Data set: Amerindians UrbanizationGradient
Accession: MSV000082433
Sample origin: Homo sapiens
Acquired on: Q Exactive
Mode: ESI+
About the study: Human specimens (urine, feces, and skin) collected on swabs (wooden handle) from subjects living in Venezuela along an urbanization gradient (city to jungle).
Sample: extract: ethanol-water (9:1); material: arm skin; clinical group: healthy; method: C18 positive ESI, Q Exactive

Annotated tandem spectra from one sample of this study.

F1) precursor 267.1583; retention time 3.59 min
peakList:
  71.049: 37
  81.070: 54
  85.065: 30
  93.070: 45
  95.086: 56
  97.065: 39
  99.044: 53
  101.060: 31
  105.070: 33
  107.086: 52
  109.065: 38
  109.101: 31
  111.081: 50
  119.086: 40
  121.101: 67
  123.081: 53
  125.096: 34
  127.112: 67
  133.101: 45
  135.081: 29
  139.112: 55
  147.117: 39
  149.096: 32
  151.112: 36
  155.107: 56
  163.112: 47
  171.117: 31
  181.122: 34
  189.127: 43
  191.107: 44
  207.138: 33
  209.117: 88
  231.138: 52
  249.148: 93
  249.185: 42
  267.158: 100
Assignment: Ion formula C15H23O4+; adduct and structure open. Estimated probability 1.00.
Annotated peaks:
- 71.049 C4H7O+ (loss of C11H16O3)
- 81.070 C6H9+ (loss of C9H14O4)
- 85.065 C5H9O+ (loss of C10H14O3)
- 93.070 C7H9+ (loss of C8H14O4)
- 95.086 C7H11+ (loss of C8H12O4)
- 97.065 C6H9O+ (loss of C9H14O3)
- 99.044 C5H7O2+ (loss of C10H16O2)
- 101.060 C5H9O2+ (loss of C10H14O2)
- 105.070 C8H9+ (loss of C7H14O4)
- 107.086 C8H11+ (loss of C7H12O4)
- 109.065 C7H9O+ (loss of C8H14O3)
- 109.101 C8H13+ (loss of C7H10O4)
- 111.081 C7H11O+ (loss of C8H12O3)
- 119.086 C9H11+ (loss of C6H12O4)
- 127.112 C8H15O+ (loss of C7H8O3)
- 139.112 C9H15O+ (loss of C6H8O3)
- 147.117 C11H15+ (loss of C4H8O4)
- 149.096 C10H13O+ (loss of C5H10O3)
- 151.112 C10H15O+ (loss of C5H8O3)
- 155.107 C9H15O2+ (loss of C6H8O2)
- 163.112 C11H15O+ (loss of C4H8O3)
- 171.117 C13H15+ (loss of C2H8O4)
- 181.122 C11H17O2+ (loss of C4H6O2)
- 189.127 C13H17O+ (loss of C2H6O3)
- 191.107 C12H15O2+ (loss of C3H8O2)
- 207.138 C13H19O2+ (loss of C2H4O2)
- 209.117 C12H17O3+ (loss of C3H6O)
- 231.138 C15H19O2+ (loss of 2 H2O)
- 249.148 C15H21O3+ (loss of H2O)
- 267.158 C15H23O4+ (precursor)

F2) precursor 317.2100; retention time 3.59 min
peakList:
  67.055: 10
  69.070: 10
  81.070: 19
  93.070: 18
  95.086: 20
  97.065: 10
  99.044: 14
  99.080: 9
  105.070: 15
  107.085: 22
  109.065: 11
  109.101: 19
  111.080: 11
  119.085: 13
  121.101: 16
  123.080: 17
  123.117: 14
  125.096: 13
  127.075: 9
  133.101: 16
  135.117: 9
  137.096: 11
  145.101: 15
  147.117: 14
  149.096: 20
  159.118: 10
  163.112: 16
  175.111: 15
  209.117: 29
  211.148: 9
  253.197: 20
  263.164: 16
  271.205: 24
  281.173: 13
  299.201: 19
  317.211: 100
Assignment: Ion formula C20H29O3+; adduct and structure open. Estimated probability 0.99.
Annotated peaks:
- 67.055 C5H7+
- 69.070 C5H9+
- 81.070 C6H9+
- 93.070 C7H9+
- 95.086 C7H11+
- 97.065 C6H9O+
- 99.044 C5H7O2+
- 99.080 C6H11O+
- 105.070 C8H9+
- 107.085 C8H11+
- 109.065 C7H9O+
- 109.101 C8H13+
- 111.080 C7H11O+
- 119.085 C9H11+ (loss of C11H18O3)
- 123.117 C9H15+ (loss of C11H14O3)
- 127.075 C7H11O2+ (loss of C13H18O)
- 135.117 C10H15+ (loss of C10H14O3)
- 137.096 C9H13O+ (loss of C11H16O2)
- 145.101 C11H13+ (loss of C9H16O3)
- 147.117 C11H15+ (loss of C9H14O3)
- 149.096 C10H13O+ (loss of C10H16O2)
- 159.118 C12H15+ (loss of C8H14O3)
- 163.112 C11H15O+ (loss of C9H14O2)
- 175.111 C12H15O+ (loss of C8H14O2)
- 209.117 C12H17O3+ (loss of C8H12)
- 211.148 C16H19+ (loss of C4H10O3)
- 263.164 C16H23O3+ (loss of C4H6)
- 271.205 C19H27O+ (loss of CH2O2)
- 299.201 C20H27O2+ (loss of H2O)
- 317.211 C20H29O3+ (precursor)

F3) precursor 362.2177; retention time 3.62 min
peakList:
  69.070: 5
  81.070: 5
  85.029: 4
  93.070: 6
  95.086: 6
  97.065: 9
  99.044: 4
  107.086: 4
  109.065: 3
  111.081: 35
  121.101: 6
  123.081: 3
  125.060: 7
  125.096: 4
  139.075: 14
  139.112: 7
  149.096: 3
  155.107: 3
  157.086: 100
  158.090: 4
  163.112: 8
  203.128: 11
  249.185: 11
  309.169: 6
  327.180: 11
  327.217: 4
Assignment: Ion C17H32NO7+, likely [M+NH4]+ of C17H28O7; structure open. Estimated probability 0.97.
Annotated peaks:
- 69.070 C5H9+
- 81.070 C6H9+
- 93.070 C7H9+
- 95.086 C7H11+
- 97.065 C6H9O+
- 107.086 C8H11+
- 111.081 C7H11O+
- 125.060 C7H9O2+
- 139.075 C8H11O2+
- 139.112 C9H15O+
- 157.086 C8H13O3+
- 163.112 C11H15O+ (loss of C6H17NO6)
- 203.128 C10H19O4+ (loss of C7H13NO3)
- 249.185 C16H25O2+ (loss of CH7NO5)
- 309.169 C17H25O5+ (loss of 2 H2O + NH3)
- 327.180 C17H27O6+ (loss of H2O + NH3)
Chance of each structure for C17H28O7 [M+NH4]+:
- Monic acid A, CC(=CC(=O)O)CC1OCC(CC2OC2C(C)C(C)O)C(O)C1O, p=0.28
- other, p=0.72

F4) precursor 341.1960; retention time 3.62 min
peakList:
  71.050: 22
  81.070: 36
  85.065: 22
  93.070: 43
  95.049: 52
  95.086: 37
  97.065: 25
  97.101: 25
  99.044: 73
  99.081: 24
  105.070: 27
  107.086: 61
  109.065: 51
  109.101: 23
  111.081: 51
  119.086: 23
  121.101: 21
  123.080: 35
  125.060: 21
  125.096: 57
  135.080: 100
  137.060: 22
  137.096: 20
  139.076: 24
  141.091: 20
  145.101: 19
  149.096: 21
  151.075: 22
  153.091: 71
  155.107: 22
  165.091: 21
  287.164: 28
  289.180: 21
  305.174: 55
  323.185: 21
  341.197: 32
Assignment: Ion formula C18H29O6+; adduct and structure open. Estimated probability 0.98.
Annotated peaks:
- 71.050 C4H7O+
- 81.070 C6H9+
- 85.065 C5H9O+
- 93.070 C7H9+
- 95.049 C6H7O+
- 95.086 C7H11+
- 97.065 C6H9O+
- 97.101 C7H13+
- 99.044 C5H7O2+
- 99.081 C6H11O+
- 105.070 C8H9+
- 107.086 C8H11+
- 109.065 C7H9O+
- 109.101 C8H13+
- 111.081 C7H11O+
- 119.086 C9H11+
- 125.060 C7H9O2+
- 137.060 C8H9O2+
- 137.096 C9H13O+
- 139.076 C8H11O2+
- 141.091 C8H13O2+
- 145.101 C11H13+ (loss of C7H16O6)
- 149.096 C10H13O+ (loss of C8H16O5)
- 151.075 C9H11O2+ (loss of C9H18O4)
- 153.091 C9H13O2+ (loss of C9H16O4)
- 155.107 C9H15O2+ (loss of C9H14O4)
- 165.091 C10H13O2+ (loss of C8H16O4)
- 287.164 C18H23O3+ (loss of 3 H2O)
- 305.174 C18H25O4+ (loss of 2 H2O)
- 323.185 C18H27O5+ (loss of H2O)
- 341.197 C18H29O6+ (precursor)

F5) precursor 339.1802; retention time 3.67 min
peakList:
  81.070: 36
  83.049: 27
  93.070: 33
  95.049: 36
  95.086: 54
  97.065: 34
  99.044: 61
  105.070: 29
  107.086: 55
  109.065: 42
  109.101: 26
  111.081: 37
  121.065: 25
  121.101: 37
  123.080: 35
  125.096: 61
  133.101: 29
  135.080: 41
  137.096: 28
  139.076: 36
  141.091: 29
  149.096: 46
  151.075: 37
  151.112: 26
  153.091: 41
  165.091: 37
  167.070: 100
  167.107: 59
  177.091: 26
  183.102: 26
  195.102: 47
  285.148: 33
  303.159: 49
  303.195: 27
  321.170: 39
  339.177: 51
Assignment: Unknown.

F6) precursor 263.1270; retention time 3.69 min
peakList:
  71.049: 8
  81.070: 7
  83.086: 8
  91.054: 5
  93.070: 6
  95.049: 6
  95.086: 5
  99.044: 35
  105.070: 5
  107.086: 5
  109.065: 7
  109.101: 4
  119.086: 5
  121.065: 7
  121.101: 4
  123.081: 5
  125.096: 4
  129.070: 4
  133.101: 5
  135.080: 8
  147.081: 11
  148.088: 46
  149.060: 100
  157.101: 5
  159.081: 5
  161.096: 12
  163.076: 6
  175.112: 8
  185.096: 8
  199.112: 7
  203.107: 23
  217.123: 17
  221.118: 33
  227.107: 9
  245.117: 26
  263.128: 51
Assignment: Ion formula C15H19O4+; adduct and structure open. Estimated probability 1.00.
Annotated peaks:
- 71.049 C4H7O+ (loss of C11H12O3)
- 81.070 C6H9+ (loss of C9H10O4)
- 83.086 C6H11+ (loss of C9H8O4)
- 91.054 C7H7+ (loss of C8H12O4)
- 93.070 C7H9+ (loss of C8H10O4)
- 95.049 C6H7O+ (loss of C9H12O3)
- 95.086 C7H11+ (loss of C8H8O4)
- 99.044 C5H7O2+ (loss of C10H12O2)
- 105.070 C8H9+ (loss of C7H10O4)
- 107.086 C8H11+ (loss of C7H8O4)
- 109.065 C7H9O+ (loss of C8H10O3)
- 109.101 C8H13+ (loss of C7H6O4)
- 119.086 C9H11+ (loss of C6H8O4)
- 121.065 C8H9O+ (loss of C7H10O3)
- 129.070 C10H9+ (loss of C5H10O4)
- 147.081 C10H11O+ (loss of C5H8O3)
- 148.088 C10H12O+•
- 149.060 C9H9O2+ (loss of C6H10O2)
- 157.101 C12H13+ (loss of C3H6O4)
- 159.081 C11H11O+ (loss of C4H8O3)
- 161.096 C11H13O+ (loss of C4H6O3)
- 163.076 C10H11O2+ (loss of C5H8O2)
- 175.112 C12H15O+ (loss of C3H4O3)
- 185.096 C13H13O+ (loss of C2H6O3)
- 199.112 C14H15O+ (loss of CH2O2 + H2O)
- 203.107 C13H15O2+ (loss of C2H4O2)
- 217.123 C14H17O2+ (loss of CH2O2)
- 221.118 C13H17O3+ (loss of C2H2O)
- 227.107 C15H15O2+ (loss of 2 H2O)
- 245.117 C15H17O3+ (loss of H2O)
- 263.128 C15H19O4+ (precursor)

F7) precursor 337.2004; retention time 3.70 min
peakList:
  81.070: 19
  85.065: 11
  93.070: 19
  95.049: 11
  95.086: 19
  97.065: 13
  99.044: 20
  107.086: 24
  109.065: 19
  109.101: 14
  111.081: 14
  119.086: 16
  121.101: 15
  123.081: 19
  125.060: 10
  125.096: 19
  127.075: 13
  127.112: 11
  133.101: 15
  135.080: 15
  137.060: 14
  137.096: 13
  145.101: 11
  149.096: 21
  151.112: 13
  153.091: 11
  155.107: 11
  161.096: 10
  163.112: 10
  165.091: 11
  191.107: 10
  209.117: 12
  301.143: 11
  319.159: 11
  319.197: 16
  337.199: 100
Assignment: No confident match or formula.

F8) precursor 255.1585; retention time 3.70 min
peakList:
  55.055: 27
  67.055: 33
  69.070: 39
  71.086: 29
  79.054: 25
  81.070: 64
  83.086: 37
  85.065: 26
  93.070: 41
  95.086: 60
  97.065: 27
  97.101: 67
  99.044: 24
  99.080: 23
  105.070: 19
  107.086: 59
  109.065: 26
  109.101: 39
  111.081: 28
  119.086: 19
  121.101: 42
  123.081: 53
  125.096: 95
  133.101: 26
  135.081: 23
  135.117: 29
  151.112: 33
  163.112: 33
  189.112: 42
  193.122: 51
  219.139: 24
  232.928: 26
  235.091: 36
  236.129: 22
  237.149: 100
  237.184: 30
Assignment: Ion formula C14H23O4+; adduct and structure open. Estimated probability 0.99.
Annotated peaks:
- 55.055 C4H7+
- 67.055 C5H7+ (loss of C9H16O4)
- 69.070 C5H9+ (loss of C9H14O4)
- 71.086 C5H11+ (loss of C9H12O4)
- 79.054 C6H7+ (loss of C8H16O4)
- 81.070 C6H9+ (loss of C8H14O4)
- 83.086 C6H11+ (loss of C8H12O4)
- 85.065 C5H9O+ (loss of C9H14O3)
- 93.070 C7H9+ (loss of C7H14O4)
- 95.086 C7H11+ (loss of C7H12O4)
- 97.065 C6H9O+ (loss of C8H14O3)
- 97.101 C7H13+ (loss of C7H10O4)
- 99.044 C5H7O2+ (loss of C9H16O2)
- 99.080 C6H11O+ (loss of C8H12O3)
- 105.070 C8H9+ (loss of C6H14O4)
- 107.086 C8H11+ (loss of C6H12O4)
- 109.065 C7H9O+ (loss of C7H14O3)
- 109.101 C8H13+ (loss of C6H10O4)
- 111.081 C7H11O+ (loss of C7H12O3)
- 119.086 C9H11+ (loss of C5H12O4)
- 135.117 C10H15+ (loss of C4H8O4)
- 151.112 C10H15O+ (loss of C4H8O3)
- 163.112 C11H15O+ (loss of C3H8O3)
- 189.112 C9H17O4+ (loss of C5H6)
- 193.122 C12H17O2+ (loss of C2H6O2)
- 219.139 C14H19O2+ (loss of 2 H2O)
- 237.149 C14H21O3+ (loss of H2O)

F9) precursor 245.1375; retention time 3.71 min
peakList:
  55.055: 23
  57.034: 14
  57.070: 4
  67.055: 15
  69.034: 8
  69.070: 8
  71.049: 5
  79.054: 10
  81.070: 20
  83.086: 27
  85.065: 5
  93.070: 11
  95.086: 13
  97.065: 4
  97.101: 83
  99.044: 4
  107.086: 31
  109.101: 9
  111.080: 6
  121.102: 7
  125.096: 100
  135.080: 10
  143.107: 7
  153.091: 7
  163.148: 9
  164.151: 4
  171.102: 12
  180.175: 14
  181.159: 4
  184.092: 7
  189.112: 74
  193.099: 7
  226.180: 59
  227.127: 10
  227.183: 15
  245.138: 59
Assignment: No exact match. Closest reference: Diethyl 2-methyl-3-oxosuccinate, CCOC(=O)C(=O)C(C)C(=O)OCC ([M+H]+ 203.0914), shifted by +42.0470 (+C3H6). Ion C12H21O5+, neutral C12H20O5. The formula is firmer than the structure.
Annotated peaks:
- 55.055 C4H7+ (loss of C8H14O5)
- 57.034 C3H5O+ (loss of C9H16O4)
- 57.070 C4H9+ (loss of C8H12O5)
- 67.055 C5H7+ (loss of C7H14O5)
- 69.034 C4H5O+ (loss of C8H16O4)
- 69.070 C5H9+ (loss of C7H12O5)
- 71.049 C4H7O+ (loss of C8H14O4)
- 79.054 C6H7+ (loss of C6H14O5)
- 81.070 C6H9+ (loss of C6H12O5)
- 83.086 C6H11+ (loss of C6H10O5)
- 93.070 C7H9+ (loss of C5H12O5)
- 97.101 C7H13+ (loss of C5H8O5)
- 107.086 C8H11+ (loss of C4H10O5)
- 109.101 C8H13+ (loss of C4H8O5)
- 111.080 C7H11O+ (loss of C5H10O4)
- 153.091 C9H13O2+ (loss of C3H8O3)
- 171.102 C9H15O3+ (loss of C3H6O2)
- 189.112 C9H17O4+ (loss of C3H4O)
- 245.138 C12H21O5+ (precursor)

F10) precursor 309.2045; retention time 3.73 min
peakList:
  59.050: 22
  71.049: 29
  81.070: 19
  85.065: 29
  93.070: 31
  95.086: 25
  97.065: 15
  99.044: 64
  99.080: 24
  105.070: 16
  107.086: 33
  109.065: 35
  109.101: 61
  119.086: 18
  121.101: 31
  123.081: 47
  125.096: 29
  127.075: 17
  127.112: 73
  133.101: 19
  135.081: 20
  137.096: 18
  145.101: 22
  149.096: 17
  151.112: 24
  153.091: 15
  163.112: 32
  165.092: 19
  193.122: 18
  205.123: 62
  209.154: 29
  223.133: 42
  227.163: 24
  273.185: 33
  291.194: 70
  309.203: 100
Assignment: No annotation.

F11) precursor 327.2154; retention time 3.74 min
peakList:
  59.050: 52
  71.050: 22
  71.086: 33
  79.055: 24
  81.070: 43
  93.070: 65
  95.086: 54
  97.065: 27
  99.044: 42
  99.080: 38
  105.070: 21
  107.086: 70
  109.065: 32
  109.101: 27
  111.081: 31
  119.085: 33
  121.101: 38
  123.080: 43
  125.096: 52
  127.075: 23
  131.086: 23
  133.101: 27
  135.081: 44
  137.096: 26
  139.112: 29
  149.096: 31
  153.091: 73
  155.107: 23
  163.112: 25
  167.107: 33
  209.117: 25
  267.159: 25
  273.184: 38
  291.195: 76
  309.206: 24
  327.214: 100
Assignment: Unassigned.

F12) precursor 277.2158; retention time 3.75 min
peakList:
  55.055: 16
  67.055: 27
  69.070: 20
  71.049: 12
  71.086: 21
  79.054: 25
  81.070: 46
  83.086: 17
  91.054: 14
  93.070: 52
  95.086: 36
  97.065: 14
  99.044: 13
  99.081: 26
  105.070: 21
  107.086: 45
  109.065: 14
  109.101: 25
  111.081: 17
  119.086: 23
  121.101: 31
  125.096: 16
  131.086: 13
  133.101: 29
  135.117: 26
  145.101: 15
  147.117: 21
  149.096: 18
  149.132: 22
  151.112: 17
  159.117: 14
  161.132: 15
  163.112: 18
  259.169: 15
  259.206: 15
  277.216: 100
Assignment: Ion formula C18H29O2+; adduct and structure open. Estimated probability 1.00.
Annotated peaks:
- 55.055 C4H7+
- 67.055 C5H7+
- 69.070 C5H9+
- 71.049 C4H7O+
- 71.086 C5H11+
- 79.054 C6H7+ (loss of C12H22O2)
- 81.070 C6H9+ (loss of C12H20O2)
- 83.086 C6H11+ (loss of C12H18O2)
- 91.054 C7H7+ (loss of C11H22O2)
- 93.070 C7H9+ (loss of C11H20O2)
- 95.086 C7H11+ (loss of C11H18O2)
- 97.065 C6H9O+ (loss of C12H20O)
- 99.044 C5H7O2+ (loss of C13H22)
- 99.081 C6H11O+ (loss of C12H18O)
- 105.070 C8H9+ (loss of C10H20O2)
- 107.086 C8H11+ (loss of C10H18O2)
- 109.065 C7H9O+ (loss of C11H20O)
- 109.101 C8H13+ (loss of C10H16O2)
- 111.081 C7H11O+ (loss of C11H18O)
- 119.086 C9H11+ (loss of C9H18O2)
- 131.086 C10H11+ (loss of C8H18O2)
- 135.117 C10H15+ (loss of C8H14O2)
- 145.101 C11H13+ (loss of C7H16O2)
- 147.117 C11H15+ (loss of C7H14O2)
- 149.096 C10H13O+ (loss of C8H16O)
- 149.132 C11H17+ (loss of C7H12O2)
- 151.112 C10H15O+ (loss of C8H14O)
- 159.117 C12H15+ (loss of C6H14O2)
- 161.132 C12H17+ (loss of C6H12O2)
- 163.112 C11H15O+ (loss of C7H14O)
- 259.206 C18H27O+ (loss of H2O)
- 277.216 C18H29O2+ (precursor)

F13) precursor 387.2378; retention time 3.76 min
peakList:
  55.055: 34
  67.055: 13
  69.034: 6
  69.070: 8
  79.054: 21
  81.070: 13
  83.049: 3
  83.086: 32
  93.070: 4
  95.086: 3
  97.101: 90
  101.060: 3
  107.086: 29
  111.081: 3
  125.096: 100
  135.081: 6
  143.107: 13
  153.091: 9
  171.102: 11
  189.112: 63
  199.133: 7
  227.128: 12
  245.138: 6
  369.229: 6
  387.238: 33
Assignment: Ion formula C20H35O7+; adduct and structure open. Estimated probability 1.00.
Annotated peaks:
- 55.055 C4H7+
- 67.055 C5H7+
- 69.034 C4H5O+
- 69.070 C5H9+
- 79.054 C6H7+
- 81.070 C6H9+
- 83.086 C6H11+
- 93.070 C7H9+
- 97.101 C7H13+
- 107.086 C8H11+
- 143.107 C8H15O2+
- 153.091 C9H13O2+
- 171.102 C9H15O3+
- 189.112 C9H17O4+ (loss of C11H18O3)
- 199.133 C11H19O3+ (loss of C9H16O4)
- 227.128 C12H19O4+ (loss of C8H16O3)
- 245.138 C12H21O5+ (loss of C8H14O2)
- 369.229 C20H33O6+ (loss of H2O)
- 387.238 C20H35O7+ (precursor)

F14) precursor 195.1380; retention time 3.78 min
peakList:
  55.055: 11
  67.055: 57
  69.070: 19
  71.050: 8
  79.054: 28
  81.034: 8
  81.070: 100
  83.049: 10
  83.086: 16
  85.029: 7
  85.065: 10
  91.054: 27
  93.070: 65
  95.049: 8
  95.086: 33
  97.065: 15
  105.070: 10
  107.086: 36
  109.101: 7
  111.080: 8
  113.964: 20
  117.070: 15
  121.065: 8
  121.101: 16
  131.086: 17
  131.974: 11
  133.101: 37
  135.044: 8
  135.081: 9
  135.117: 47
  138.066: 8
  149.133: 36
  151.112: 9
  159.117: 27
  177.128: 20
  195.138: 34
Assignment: Ion formula C12H19O2+; adduct and structure open. Estimated probability 1.00.
Annotated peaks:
- 55.055 C4H7+ (loss of C8H12O2)
- 67.055 C5H7+ (loss of C7H12O2)
- 69.070 C5H9+ (loss of C7H10O2)
- 71.050 C4H7O+ (loss of C8H12O)
- 79.054 C6H7+ (loss of C6H12O2)
- 81.034 C5H5O+ (loss of C7H14O)
- 81.070 C6H9+ (loss of C6H10O2)
- 83.049 C5H7O+ (loss of C7H12O)
- 83.086 C6H11+ (loss of C6H8O2)
- 85.029 C4H5O2+ (loss of C8H14)
- 85.065 C5H9O+ (loss of C7H10O)
- 91.054 C7H7+ (loss of C5H12O2)
- 93.070 C7H9+ (loss of C5H10O2)
- 95.049 C6H7O+ (loss of C6H12O)
- 95.086 C7H11+ (loss of C5H8O2)
- 97.065 C6H9O+ (loss of C6H10O)
- 105.070 C8H9+ (loss of C4H10O2)
- 107.086 C8H11+ (loss of C4H8O2)
- 109.101 C8H13+ (loss of C4H6O2)
- 111.080 C7H11O+ (loss of C5H8O)
- 117.070 C9H9+ (loss of C3H10O2)
- 121.065 C8H9O+ (loss of C4H10O)
- 131.086 C10H11+ (loss of C2H8O2)
- 135.117 C10H15+ (loss of C2H4O2)
- 149.133 C11H17+ (loss of CH2O2)
- 151.112 C10H15O+ (loss of C2H4O)
- 159.117 C12H15+ (loss of 2 H2O)
- 177.128 C12H17O+ (loss of H2O)
- 195.138 C12H19O2+ (precursor)

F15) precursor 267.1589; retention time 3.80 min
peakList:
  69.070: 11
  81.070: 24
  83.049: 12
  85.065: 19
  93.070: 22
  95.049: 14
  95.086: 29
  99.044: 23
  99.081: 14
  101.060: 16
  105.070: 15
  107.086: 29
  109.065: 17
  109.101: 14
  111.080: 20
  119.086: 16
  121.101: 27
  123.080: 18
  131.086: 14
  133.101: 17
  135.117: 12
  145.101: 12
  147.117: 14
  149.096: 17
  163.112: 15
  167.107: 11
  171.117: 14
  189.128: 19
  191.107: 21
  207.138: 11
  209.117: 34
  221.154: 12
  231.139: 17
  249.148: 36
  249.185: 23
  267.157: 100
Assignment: Unassigned.

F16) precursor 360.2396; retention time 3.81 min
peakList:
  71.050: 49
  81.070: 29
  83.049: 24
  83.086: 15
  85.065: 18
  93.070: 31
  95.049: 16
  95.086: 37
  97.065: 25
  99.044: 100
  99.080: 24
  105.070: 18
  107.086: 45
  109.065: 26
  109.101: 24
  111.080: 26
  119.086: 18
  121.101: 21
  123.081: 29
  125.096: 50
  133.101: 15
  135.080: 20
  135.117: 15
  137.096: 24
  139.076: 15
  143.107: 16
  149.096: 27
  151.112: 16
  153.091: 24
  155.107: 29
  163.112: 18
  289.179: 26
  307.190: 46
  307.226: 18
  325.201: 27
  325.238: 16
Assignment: Ion C18H34NO6+, likely [M+NH4]+ of C18H30O6; structure open. Estimated probability 0.98.
Annotated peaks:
- 71.050 C4H7O+
- 81.070 C6H9+
- 83.049 C5H7O+
- 83.086 C6H11+
- 85.065 C5H9O+
- 93.070 C7H9+
- 95.049 C6H7O+
- 95.086 C7H11+
- 97.065 C6H9O+
- 99.044 C5H7O2+
- 99.080 C6H11O+
- 105.070 C8H9+
- 107.086 C8H11+
- 109.065 C7H9O+
- 109.101 C8H13+
- 111.080 C7H11O+
- 119.086 C9H11+
- 135.117 C10H15+
- 137.096 C9H13O+
- 139.076 C8H11O2+
- 143.107 C8H15O2+
- 149.096 C10H13O+
- 151.112 C10H15O+
- 153.091 C9H13O2+
- 155.107 C9H15O2+
- 163.112 C11H15O+ (loss of C7H19NO5)
- 289.179 C18H25O3+ (loss of H9NO3)
- 307.190 C18H27O4+ (loss of 2 H2O + NH3)
- 325.201 C18H29O5+ (loss of H2O + NH3)

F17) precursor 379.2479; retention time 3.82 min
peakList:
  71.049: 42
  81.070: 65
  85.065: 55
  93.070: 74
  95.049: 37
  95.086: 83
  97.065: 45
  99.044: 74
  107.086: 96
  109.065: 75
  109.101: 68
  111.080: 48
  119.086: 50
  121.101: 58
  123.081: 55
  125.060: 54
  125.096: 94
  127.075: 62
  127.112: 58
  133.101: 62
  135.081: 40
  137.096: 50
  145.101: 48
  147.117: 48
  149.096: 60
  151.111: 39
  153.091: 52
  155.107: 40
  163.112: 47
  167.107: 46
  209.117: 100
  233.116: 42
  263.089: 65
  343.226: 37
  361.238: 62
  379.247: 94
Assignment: Ion formula C22H35O5+; adduct and structure open. Estimated probability 1.00.
Annotated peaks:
- 71.049 C4H7O+
- 81.070 C6H9+
- 85.065 C5H9O+
- 93.070 C7H9+
- 95.049 C6H7O+
- 95.086 C7H11+
- 97.065 C6H9O+
- 99.044 C5H7O2+
- 107.086 C8H11+
- 109.065 C7H9O+
- 109.101 C8H13+
- 111.080 C7H11O+
- 119.086 C9H11+
- 125.060 C7H9O2+
- 127.075 C7H11O2+
- 127.112 C8H15O+
- 137.096 C9H13O+
- 145.101 C11H13+
- 147.117 C11H15+
- 149.096 C10H13O+
- 151.111 C10H15O+
- 153.091 C9H13O2+
- 155.107 C9H15O2+
- 163.112 C11H15O+
- 167.107 C10H15O2+
- 209.117 C12H17O3+ (loss of C10H18O2)
- 343.226 C22H31O3+ (loss of 2 H2O)
- 361.238 C22H33O4+ (loss of H2O)
- 379.247 C22H35O5+ (precursor)

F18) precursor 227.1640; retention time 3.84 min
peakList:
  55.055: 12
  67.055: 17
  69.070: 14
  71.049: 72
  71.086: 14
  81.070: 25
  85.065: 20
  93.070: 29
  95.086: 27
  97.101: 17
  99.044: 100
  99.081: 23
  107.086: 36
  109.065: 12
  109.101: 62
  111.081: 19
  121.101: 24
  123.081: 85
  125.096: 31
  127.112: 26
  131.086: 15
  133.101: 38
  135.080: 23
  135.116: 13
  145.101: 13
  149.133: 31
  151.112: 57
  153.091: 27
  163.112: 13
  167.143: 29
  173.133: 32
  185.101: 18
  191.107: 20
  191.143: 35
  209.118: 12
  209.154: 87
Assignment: Ion formula C13H23O3+; adduct and structure open. Estimated probability 1.00.
Annotated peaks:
- 55.055 C4H7+ (loss of C9H16O3)
- 67.055 C5H7+ (loss of C8H16O3)
- 69.070 C5H9+ (loss of C8H14O3)
- 71.049 C4H7O+ (loss of C9H16O2)
- 71.086 C5H11+ (loss of C8H12O3)
- 81.070 C6H9+ (loss of C7H14O3)
- 85.065 C5H9O+ (loss of C8H14O2)
- 93.070 C7H9+ (loss of C6H14O3)
- 95.086 C7H11+ (loss of C6H12O3)
- 97.101 C7H13+ (loss of C6H10O3)
- 99.044 C5H7O2+ (loss of C8H16O)
- 99.081 C6H11O+ (loss of C7H12O2)
- 107.086 C8H11+ (loss of C5H12O3)
- 109.065 C7H9O+ (loss of C6H14O2)
- 109.101 C8H13+ (loss of C5H10O3)
- 111.081 C7H11O+ (loss of C6H12O2)
- 127.112 C8H15O+ (loss of C5H8O2)
- 131.086 C10H11+ (loss of C3H12O3)
- 135.116 C10H15+ (loss of C3H8O3)
- 145.101 C11H13+ (loss of C2H10O3)
- 149.133 C11H17+ (loss of C2H6O3)
- 151.112 C10H15O+ (loss of C3H8O2)
- 153.091 C9H13O2+ (loss of C4H10O)
- 163.112 C11H15O+ (loss of C2H8O2)
- 167.143 C11H19O+ (loss of C2H4O2)
- 173.133 C13H17+ (loss of 3 H2O)
- 191.143 C13H19O+ (loss of 2 H2O)
- 209.154 C13H21O2+ (loss of H2O)
